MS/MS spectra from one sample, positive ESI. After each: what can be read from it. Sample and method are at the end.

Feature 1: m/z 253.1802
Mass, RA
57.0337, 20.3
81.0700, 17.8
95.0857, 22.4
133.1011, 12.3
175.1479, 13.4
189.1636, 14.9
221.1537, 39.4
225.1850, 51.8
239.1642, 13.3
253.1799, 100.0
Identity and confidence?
Composition C15H25O3+; not identified further. Retention 8.7 min.

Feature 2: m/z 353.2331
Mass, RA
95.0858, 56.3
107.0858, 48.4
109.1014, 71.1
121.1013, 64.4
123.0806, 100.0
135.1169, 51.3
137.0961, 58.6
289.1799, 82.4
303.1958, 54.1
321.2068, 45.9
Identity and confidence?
Assigned ions: 289.1799 C18H25O3+, 121.1013 C9H13+, 109.1014 C8H13+. Composition C20H33O5+; not identified further. Retention 9.2 min.

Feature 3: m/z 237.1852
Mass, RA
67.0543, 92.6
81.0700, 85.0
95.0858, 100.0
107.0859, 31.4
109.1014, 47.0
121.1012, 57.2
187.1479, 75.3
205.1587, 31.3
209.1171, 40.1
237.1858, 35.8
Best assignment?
Fragment formulas: 95.0858 C7H11+, 67.0543 C5H7+. Composition C15H25O2+; not identified further. Retention 9.1 min.

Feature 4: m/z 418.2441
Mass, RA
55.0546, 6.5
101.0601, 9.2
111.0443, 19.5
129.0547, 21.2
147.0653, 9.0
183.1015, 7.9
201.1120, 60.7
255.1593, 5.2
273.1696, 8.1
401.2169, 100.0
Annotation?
Composition C20H36NO8+; not identified further. Retention 8.7 min.

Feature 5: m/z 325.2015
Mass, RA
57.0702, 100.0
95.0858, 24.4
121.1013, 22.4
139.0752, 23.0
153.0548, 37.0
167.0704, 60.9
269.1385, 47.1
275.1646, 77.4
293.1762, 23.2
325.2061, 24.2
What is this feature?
Main product ions: 275.1646 C17H23O3+, 269.1385 C14H21O5+, 167.0704 C9H11O3+, 153.0548 C8H9O3+, 95.0858 C7H11+, 57.0702 C4H9+. Composition C18H29O5+; not identified further. Retention 8.8 min.

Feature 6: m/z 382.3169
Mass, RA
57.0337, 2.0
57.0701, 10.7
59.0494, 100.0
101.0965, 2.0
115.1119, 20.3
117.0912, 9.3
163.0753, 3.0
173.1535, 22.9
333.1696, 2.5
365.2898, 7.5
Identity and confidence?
Ion C19H44NO6+, likely [M+NH4]+ of C19H40O6; structure open. Likely class: Organooxygen compounds. Retention 8.8 min.
Ranked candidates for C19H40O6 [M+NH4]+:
- 5,8,11,14-tetramethyl-4,7,10,13,16-pentaoxaicosan-2-ol, CCCCOCC(C)OCC(C)OCC(C)OCC(C)OCC(C)O (0.21)
- CCCCOC(C)COC(C)COC(C)COC(C)COC(C)CO (0.10)
- CC(C)COC(C)COC(C)COC(C)COC(C)COC(C)CO (0.06)
- not listed (0.63)

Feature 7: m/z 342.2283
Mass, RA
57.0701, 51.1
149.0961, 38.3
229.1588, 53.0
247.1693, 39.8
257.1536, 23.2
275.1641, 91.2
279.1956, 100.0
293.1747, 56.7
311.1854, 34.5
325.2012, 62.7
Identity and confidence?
Ion C18H32NO5+, likely [M+NH4]+ of C18H28O5; structure open. Retention 9.0 min.

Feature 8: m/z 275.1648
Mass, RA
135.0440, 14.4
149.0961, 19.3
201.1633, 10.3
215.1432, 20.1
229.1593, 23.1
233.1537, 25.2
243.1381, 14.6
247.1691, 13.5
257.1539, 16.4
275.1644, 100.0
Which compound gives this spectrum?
Fragment formulas: 257.1539 C17H21O2+, 243.1381 C16H19O2+, 233.1537 C15H21O2+, 229.1593 C16H21O+, 215.1432 C15H19O+, 149.0961 C10H13O+. Composition C17H23O3+; not identified further. May be an in-source fragment of scan 7. Retention 9.0 min.

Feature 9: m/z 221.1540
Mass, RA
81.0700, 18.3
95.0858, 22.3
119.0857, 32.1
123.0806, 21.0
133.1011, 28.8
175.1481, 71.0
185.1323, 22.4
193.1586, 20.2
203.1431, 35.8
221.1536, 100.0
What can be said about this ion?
Composition C14H21O2+; not identified further. Retention 8.8 min.

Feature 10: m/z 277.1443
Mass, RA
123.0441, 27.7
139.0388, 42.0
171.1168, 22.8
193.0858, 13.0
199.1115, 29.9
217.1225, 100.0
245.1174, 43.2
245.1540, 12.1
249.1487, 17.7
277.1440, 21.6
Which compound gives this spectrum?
Fragment formulas: 245.1174 C15H17O3+, 217.1225 C14H17O2+, 199.1115 C14H15O+, 171.1168 C13H15+, 139.0388 C7H7O3+, 123.0441 C7H7O2+. Composition C16H21O4+; not identified further. Retention 9.0 min.

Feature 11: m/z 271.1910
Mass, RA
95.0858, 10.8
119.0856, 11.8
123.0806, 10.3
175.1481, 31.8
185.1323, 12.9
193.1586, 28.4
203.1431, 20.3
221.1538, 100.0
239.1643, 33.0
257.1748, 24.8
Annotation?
Peaks explained: 239.1643 C14H23O3+, 221.1538 C14H21O2+, 175.1481 C13H19+. Composition C15H27O4+; not identified further. Retention 8.7 min.

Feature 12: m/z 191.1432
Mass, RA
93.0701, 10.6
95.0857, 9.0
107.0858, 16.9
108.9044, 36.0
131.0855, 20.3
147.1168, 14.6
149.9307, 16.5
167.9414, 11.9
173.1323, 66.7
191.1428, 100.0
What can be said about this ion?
Peaks explained: 173.1323 C13H17+, 131.0855 C10H11+, 107.0858 C8H11+. Composition C13H19O+; not identified further. Retention 8.7 min.

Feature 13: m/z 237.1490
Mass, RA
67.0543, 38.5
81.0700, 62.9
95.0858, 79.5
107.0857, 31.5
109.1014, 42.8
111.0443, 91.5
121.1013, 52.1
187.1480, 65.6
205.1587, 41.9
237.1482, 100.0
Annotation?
Composition C14H21O3+; not identified further. Retention 9.1 min.

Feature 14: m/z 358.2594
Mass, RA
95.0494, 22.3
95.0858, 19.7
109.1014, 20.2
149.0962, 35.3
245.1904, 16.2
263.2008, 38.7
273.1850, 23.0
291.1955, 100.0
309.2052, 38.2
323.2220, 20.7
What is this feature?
Fragment formulas: 309.2052 C18H29O4+, 291.1955 C18H27O3+, 263.2008 C17H27O2+, 149.0962 C10H13O+. Composition C19H36NO5+; not identified further. Retention 8.8 min.

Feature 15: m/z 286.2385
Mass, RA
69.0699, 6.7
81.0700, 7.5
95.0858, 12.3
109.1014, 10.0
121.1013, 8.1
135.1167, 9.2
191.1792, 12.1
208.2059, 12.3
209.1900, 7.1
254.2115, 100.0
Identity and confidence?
Peaks explained: 254.2115 C15H28NO2+, 208.2059 C14H26N+, 191.1792 C14H23+, 135.1167 C10H15+, 109.1014 C8H13+, 95.0858 C7H11+. Ion C16H32NO3+, likely [M+H]+ of C16H31NO3; structure open. Retention 9.0 min.

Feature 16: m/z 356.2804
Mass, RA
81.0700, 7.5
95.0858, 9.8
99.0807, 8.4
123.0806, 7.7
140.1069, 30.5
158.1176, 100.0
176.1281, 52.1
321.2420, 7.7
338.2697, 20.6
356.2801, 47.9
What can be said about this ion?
Composition C20H38NO4+; not identified further. Retention 9.0 min.

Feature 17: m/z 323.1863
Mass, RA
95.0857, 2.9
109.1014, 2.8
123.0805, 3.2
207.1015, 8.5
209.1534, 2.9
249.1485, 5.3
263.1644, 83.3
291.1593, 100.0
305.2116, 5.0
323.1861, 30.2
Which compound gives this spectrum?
Fragment formulas: 291.1593 C17H23O4+, 263.1644 C16H23O3+, 249.1485 C15H21O3+, 207.1015 C12H15O3+. Ion C18H27O5+, likely [M+H]+ of C18H26O5; structure open. Retention 9.2 min.

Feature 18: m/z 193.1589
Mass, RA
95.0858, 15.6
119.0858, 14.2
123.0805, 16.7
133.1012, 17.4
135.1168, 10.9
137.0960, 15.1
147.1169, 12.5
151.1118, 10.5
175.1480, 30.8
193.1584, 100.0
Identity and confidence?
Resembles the [M+H-2H2O]+ spectrum of 12-Hydroxy lauric acid (O=C(O)CCCCCCCCCCCO, m/z 181.1587); the precursor differs by +C. Ion formula C13H21O+. The formula is firmer than the structure. Retention 8.8 min.

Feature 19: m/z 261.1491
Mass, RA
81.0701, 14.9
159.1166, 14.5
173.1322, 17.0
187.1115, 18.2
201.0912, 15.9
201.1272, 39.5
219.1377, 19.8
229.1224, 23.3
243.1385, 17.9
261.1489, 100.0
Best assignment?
Composition C16H21O3+; not identified further. Retention 8.6 min.

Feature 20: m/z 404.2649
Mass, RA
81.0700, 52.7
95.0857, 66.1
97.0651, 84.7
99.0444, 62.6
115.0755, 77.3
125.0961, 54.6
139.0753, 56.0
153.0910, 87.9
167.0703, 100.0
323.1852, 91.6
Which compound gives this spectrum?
Ion C20H38NO7+, likely [M+NH4]+ of C20H34O7; structure open. Retention 9.1 min.

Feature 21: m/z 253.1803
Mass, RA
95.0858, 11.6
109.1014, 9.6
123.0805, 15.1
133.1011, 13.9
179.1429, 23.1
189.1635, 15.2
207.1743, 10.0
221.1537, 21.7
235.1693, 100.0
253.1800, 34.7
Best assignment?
Main product ions: 235.1693 C15H23O2+, 221.1537 C14H21O2+, 189.1635 C14H21+, 179.1429 C12H19O+. Composition C15H25O3+; not identified further. Retention 9.2 min.

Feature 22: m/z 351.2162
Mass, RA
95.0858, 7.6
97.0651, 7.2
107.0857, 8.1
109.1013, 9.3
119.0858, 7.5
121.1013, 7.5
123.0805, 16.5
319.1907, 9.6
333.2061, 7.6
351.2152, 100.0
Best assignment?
Composition C20H31O5+; not identified further. Retention 8.8 min.

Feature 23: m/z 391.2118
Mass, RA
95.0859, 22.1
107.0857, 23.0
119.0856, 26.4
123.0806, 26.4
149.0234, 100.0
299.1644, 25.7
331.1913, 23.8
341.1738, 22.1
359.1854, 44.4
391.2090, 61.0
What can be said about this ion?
Unassigned. Retention 8.8 min.

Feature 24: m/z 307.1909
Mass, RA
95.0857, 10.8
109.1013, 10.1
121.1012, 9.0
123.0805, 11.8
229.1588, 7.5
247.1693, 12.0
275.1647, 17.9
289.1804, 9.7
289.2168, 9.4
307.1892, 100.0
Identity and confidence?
Composition C18H27O4+; not identified further. Retention 9.1 min.

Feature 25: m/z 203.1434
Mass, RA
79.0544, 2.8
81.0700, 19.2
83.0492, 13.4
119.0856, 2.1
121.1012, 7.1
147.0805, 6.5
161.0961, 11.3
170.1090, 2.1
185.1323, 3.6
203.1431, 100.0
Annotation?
Composition C14H19O+; not identified further. Retention 8.9 min.

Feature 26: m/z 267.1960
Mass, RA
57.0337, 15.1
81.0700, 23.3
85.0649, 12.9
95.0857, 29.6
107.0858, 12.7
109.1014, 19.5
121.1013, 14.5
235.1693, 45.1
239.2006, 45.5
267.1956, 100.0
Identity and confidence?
Main product ions: 239.2006 C15H27O2+, 235.1693 C15H23O2+. Composition C16H27O3+; not identified further. Retention 9.1 min.

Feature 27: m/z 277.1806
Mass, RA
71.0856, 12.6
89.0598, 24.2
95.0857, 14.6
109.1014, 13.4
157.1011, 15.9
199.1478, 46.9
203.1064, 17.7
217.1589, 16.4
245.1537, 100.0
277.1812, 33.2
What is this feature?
Assigned ions: 245.1537 C16H21O2+, 203.1064 C13H15O2+, 199.1478 C15H19+. Composition C17H25O3+; not identified further. Retention 9.2 min.

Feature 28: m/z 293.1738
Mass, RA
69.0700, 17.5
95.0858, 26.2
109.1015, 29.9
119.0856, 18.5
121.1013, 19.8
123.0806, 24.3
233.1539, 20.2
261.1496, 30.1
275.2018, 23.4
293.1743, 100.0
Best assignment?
Composition C17H25O4+; not identified further. Retention 9.0 min.

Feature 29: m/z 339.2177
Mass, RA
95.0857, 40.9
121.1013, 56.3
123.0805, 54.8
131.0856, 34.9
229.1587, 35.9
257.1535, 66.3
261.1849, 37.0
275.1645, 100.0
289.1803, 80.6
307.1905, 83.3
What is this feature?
Fragments: 307.1905 C18H27O4+, 289.1803 C18H25O3+, 275.1645 C17H23O3+, 257.1535 C17H21O2+. Composition C19H31O5+; not identified further. Retention 8.9 min.

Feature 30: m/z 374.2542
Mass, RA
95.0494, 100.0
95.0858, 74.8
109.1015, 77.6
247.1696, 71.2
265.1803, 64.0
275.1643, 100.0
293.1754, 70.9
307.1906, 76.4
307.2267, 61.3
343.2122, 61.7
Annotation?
Ion C19H36NO6+, likely [M+NH4]+ of C19H32O6; structure open. Retention 9.2 min.

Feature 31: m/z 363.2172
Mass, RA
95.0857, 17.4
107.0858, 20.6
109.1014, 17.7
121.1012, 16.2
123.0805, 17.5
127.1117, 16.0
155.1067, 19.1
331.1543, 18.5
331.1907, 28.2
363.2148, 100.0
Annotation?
Ion C21H31O5+, likely [M+H]+ of C21H30O5; structure open. Retention 8.9 min.

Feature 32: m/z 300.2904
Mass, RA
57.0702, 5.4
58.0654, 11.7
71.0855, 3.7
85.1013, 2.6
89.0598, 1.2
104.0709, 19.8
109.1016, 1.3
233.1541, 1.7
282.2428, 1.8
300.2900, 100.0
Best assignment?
Assigned ions: 104.0709 C4H10NO2+, 58.0654 C3H8N+, 57.0702 C4H9+. Composition C18H38NO2+; not identified further. Retention 8.8 min.

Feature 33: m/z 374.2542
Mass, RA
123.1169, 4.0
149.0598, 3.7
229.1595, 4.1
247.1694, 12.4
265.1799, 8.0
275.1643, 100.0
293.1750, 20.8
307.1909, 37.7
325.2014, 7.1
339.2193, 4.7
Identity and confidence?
Ion C19H36NO6+, likely [M+NH4]+ of C19H32O6; structure open. Retention 8.8 min.

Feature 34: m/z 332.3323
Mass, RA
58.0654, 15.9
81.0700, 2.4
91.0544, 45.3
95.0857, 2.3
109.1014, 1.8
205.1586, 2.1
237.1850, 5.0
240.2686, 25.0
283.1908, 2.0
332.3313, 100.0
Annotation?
[M]+ of C23H42N: Benzyl-dimethyl-tetradecylammonium, CCCCCCCCCCCCCC[N+](C)(C)Cc1ccccc1, or an isomer much like it. Retention 9.0 min.
Ranked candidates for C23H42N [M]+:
- Benzyl-dimethyl-tetradecylammonium, CCCCCCCCCCCCCC[N+](C)(C)Cc1ccccc1 (0.93)
- not listed (0.07)

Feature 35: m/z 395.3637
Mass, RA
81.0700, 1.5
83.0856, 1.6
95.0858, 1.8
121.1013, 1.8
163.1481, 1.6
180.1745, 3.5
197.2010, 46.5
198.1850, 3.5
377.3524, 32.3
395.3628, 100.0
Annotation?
Assigned ions: 377.3524 C24H45N2O+, 198.1850 C12H24NO+, 197.2010 C12H25N2+. Ion formula probably C24H47N2O2+. Retention 9.0 min.

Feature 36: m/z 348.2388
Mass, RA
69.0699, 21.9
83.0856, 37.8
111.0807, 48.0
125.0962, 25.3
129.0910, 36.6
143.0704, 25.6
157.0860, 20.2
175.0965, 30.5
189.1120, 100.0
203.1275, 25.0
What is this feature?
Ion C17H34NO6+, likely [M+NH4]+ of C17H30O6; structure open. Likely class: Fatty Acyls. Retention 9.2 min.
Ranked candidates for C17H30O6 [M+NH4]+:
- O=C(O)CCCCCCCOC(=O)CCCCCCCC(=O)O (in silico) (0.11)
- not listed (0.89)

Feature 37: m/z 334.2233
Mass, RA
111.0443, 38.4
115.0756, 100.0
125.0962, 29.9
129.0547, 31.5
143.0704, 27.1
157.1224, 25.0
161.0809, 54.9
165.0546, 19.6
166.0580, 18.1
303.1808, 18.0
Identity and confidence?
Composition C16H32NO6+; not identified further. Retention 8.9 min.

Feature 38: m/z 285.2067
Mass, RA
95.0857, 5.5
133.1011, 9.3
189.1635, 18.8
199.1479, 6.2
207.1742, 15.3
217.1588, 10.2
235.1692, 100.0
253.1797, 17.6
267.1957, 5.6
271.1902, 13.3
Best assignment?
Fragment formulas: 253.1797 C15H25O3+, 235.1692 C15H23O2+, 189.1635 C14H21+. Ion C16H29O4+, likely [M+H]+ of C16H28O4; structure open. Retention 9.1 min.

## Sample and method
Listed for the study as a whole: environmental samples, Synechococcus
Mass spectrometer: Q Exactive
Study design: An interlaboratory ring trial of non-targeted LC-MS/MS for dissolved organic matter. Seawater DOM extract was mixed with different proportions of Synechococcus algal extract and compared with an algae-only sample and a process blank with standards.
Method: positive mode, Q Exactive, MS2 DDA
Material: marine DOM extract only
Project: DOM LCMS Interlab Ring Trial - Lab 2
